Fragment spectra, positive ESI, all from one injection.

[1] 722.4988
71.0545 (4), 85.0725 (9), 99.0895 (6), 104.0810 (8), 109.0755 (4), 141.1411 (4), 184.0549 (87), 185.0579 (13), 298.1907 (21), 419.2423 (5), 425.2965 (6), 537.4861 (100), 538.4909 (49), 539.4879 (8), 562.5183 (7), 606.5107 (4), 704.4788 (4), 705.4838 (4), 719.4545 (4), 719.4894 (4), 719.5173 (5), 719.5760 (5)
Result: Level 3: PS 31:0 | C37H72NO10P | [M+H]+. Sum composition; the individual chains are not resolved. RT = 8.6 min.
Peak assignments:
537.4861 = C34H65O4+
562.5183 = C36H68NO3+

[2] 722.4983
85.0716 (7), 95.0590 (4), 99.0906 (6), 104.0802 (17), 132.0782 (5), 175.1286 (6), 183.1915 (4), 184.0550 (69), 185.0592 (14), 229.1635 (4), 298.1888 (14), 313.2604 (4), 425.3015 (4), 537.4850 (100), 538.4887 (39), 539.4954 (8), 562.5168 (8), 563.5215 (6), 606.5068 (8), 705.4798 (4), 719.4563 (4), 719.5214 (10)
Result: phosphatidylserine; PS 31:0; C37H72NO10P; [M+H]+. Only the total of carbons and double bonds is known. RT = 8.6 min.
Peak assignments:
425.3015 = C21H46O6P+

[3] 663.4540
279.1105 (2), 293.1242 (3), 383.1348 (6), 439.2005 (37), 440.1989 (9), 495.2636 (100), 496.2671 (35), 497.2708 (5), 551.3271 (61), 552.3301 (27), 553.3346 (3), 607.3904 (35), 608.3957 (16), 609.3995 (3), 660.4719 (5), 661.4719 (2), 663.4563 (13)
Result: Putatively Tris(2,4-di-tert-butylphenyl)phosphate (C42H63O4P, [M+H]+): O(c1ccc(C(C)(C)C)cc1C(C)(C)C)P(=O)(Oc1ccc(C(C)(C)C)cc1C(C)(C)C)Oc1ccc(C(C)(C)C)cc1C(C)(C)C. Class: Organic acids and derivatives / Organic phosphoric acids and derivatives. RT = 11.0 min.
Peak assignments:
551.3271 = C34H48O4P+
607.3904 = C38H56O4P+ (loss of C4H8)
663.4563 = C42H64O4P+ precursor

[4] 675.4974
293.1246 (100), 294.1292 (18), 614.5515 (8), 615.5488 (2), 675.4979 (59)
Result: Ion C35H66F3N6OS+; neutral C35H65F3N6OS, RDBE 5; structure open. RT = 11.8 min.
Peak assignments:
293.1246 = C11H19F2N4OS+
675.4979 = C35H66F3N6OS+ precursor

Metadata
Species: Sarcophyton glaucum
Mass spectrometer: maXis
Setting: marine, 5-30 m depth
Material: soft coral, dried
Extract: dichloromethane-methanol (1:1)
Method: C18 reverse phase, ESI positive, maXis
Title: Indonesian Marine Soft Coral in Sabang Island 2020
Accession: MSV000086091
